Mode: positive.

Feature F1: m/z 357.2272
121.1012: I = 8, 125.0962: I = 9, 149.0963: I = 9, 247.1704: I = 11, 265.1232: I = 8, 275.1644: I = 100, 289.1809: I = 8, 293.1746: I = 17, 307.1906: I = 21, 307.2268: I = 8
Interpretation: Main product ions: 307.1906 C18H27O4+, 293.1746 C17H25O4+, 275.1644 C17H23O3+. Likely formula C19H32O6 ([M+H]+, ion C19H33O6+). Retention 19.7 min.

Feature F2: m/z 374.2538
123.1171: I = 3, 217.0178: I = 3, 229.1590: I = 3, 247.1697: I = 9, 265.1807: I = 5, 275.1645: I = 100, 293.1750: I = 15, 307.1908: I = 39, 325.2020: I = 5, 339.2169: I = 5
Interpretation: Fragments: 339.2169 C19H31O5+, 307.1908 C18H27O4+, 293.1750 C17H25O4+, 275.1645 C17H23O3+, 265.1807 C16H25O3+, 247.1697 C16H23O2+. Likely formula C19H32O6 ([M+NH4]+, ion C19H36NO6+). Retention 19.6 min.

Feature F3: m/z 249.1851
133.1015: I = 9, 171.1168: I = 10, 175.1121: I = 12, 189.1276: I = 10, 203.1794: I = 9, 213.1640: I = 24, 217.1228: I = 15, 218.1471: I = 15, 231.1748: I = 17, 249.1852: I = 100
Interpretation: Fragment formulas: 231.1748 C16H23O+, 213.1640 C16H21+, 189.1276 C13H17O+, 175.1121 C12H15O+, 171.1168 C13H15+, 133.1015 C10H13+. The ion is C16H25O2+. Retention 19.8 min.

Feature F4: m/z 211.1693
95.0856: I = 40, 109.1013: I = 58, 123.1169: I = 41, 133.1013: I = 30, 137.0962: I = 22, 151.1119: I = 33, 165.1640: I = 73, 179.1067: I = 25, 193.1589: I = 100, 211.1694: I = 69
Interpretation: Likely formula C13H22O2 ([M+H]+, ion C13H23O2+). Retention 19.7 min.

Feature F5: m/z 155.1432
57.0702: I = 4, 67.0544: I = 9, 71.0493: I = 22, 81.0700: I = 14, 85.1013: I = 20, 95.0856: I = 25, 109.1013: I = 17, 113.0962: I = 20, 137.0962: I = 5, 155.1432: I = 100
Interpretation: Assigned ions: 95.0856 C7H11+, 85.1013 C6H13+, 71.0493 C4H7O+. The ion is C10H19O+. Possibly formed in the source. Retention 19.8 min.

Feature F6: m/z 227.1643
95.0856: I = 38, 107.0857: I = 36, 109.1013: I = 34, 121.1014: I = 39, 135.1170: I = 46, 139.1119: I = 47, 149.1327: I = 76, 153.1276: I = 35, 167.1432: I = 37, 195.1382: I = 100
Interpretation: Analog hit: Methyl jasmonate | CCC=CCC1C(=O)CCC1CC(=O)OC | [M+H]+ | delta +2.0157 | +H2. 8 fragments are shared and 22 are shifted. So [M+H]+ of C13H22O3. The scaffold is a hypothesis. Retention 19.6 min.

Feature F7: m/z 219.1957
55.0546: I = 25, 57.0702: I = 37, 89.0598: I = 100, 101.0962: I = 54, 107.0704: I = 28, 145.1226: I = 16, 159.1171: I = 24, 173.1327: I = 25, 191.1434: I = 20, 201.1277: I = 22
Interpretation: Likely formula C12H26O3 ([M+H]+, ion C12H27O3+). Likely class: Organooxygen compounds. Retention 19.9 min.

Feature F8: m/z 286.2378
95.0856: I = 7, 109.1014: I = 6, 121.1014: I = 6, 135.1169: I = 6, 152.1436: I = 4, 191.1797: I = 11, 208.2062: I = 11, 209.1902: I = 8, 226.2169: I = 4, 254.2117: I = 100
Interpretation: Likely formula C16H31NO3 ([M+H]+, ion C16H32NO3+). Retention 19.8 min.

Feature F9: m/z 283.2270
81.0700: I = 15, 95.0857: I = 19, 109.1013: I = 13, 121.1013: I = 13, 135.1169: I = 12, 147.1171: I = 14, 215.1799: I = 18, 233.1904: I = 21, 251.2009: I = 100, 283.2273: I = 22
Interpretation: Peaks explained: 251.2009 C16H27O2+, 233.1904 C16H25O+, 215.1799 C16H23+, 95.0857 C7H11+. The ion is C17H31O3+. Retention 19.8 min.

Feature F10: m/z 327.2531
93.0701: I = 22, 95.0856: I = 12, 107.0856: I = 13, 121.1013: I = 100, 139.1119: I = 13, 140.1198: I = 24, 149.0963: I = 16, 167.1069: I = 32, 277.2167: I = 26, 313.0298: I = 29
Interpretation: Main product ions: 277.2167 C18H29O2+, 167.1069 C10H15O2+, 121.1013 C9H13+. Likely formula C19H34O4 ([M+H]+, ion C19H35O4+). Retention 19.9 min.

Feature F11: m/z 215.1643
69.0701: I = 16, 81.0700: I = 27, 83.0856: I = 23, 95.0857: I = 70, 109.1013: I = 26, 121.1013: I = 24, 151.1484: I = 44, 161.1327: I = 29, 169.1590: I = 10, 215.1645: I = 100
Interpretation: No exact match. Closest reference: Dodecanedioic acid, O=C(O)CCCCCCCCCCC(=O)O ([M+H-H2O]+ 213.1485), shifted by +2.0157 (+H2). (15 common, 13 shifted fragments) Ion formula C12H23O3+. Reads as two more hydrogens (a reduced form). The scaffold is a hypothesis. Retention 19.7 min.

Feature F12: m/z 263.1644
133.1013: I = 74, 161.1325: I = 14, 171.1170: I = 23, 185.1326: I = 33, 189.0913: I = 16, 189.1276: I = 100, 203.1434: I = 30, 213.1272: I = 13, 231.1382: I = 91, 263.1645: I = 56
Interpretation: Assigned ions: 231.1382 C15H19O2+, 189.1276 C13H17O+, 185.1326 C14H17+, 133.1013 C10H13+. The ion is C16H23O3+. Retention 19.9 min.

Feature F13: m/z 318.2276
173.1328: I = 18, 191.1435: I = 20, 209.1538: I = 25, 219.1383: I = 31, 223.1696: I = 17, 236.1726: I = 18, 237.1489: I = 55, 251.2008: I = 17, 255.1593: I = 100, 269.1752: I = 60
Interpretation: Likely formula C16H28O5 ([M+NH4]+, ion C16H32NO5+). Retention 19.9 min.

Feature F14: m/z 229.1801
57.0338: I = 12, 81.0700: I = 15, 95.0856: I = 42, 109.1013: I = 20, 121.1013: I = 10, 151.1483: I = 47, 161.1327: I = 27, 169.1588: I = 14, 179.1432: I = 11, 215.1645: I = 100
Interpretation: Likely formula C13H24O3 ([M+H]+, ion C13H25O3+). Retention 19.9 min.

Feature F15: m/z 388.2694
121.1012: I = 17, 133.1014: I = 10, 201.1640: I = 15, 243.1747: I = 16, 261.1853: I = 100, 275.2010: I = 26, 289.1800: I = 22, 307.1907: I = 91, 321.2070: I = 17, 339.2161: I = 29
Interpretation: Likely formula C20H34O6 ([M+NH4]+, ion C20H38NO6+). Retention 19.8 min.

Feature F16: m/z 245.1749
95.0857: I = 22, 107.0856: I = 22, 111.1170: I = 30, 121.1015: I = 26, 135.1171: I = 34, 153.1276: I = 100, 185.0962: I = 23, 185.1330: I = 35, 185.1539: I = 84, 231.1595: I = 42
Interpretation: Likely formula C13H24O4 ([M+H]+, ion C13H25O4+). Retention 20.0 min.

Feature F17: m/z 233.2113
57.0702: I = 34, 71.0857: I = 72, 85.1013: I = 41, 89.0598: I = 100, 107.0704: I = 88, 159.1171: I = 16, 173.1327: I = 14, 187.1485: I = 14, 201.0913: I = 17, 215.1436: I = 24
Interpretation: Main product ions: 107.0704 C4H11O3+, 85.1013 C6H13+, 71.0857 C5H11+. Likely formula C13H28O3 ([M+H]+, ion C13H29O3+). Retention 20.0 min.
Candidates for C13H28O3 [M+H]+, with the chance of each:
- 0.33 2-(2-nonoxyethoxy)ethanol, CCCCCCCCCOCCOCCO
- 0.03 2-[2-(7-methyloctoxy)ethoxy]ethanol, CC(C)CCCCCCOCCOCCO
- 0.64 not listed

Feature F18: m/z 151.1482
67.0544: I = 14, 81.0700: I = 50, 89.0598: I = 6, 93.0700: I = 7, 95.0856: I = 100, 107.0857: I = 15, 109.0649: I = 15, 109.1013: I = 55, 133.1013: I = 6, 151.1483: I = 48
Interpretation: The ion is C11H19+. Retention 19.7 min.

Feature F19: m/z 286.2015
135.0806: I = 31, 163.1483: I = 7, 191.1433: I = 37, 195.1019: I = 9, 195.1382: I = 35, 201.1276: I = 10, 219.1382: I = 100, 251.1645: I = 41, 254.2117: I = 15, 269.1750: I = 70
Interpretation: Assigned ions: 269.1750 C15H25O4+, 251.1645 C15H23O3+, 219.1382 C14H19O2+, 191.1433 C13H19O+. The ion is C15H28NO4+. Retention 19.9 min.

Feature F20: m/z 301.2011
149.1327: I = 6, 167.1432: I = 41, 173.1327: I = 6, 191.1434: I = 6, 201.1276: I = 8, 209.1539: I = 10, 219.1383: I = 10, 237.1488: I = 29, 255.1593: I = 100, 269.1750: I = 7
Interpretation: Likely formula C16H28O5 ([M+H]+, ion C16H29O5+). Retention 19.7 min.

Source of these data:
Source given for the study: environmental samples
Run details: material: algae extract 45% in marine DOM; extract: PPL solid-phase extraction; method: laboratory 24
Data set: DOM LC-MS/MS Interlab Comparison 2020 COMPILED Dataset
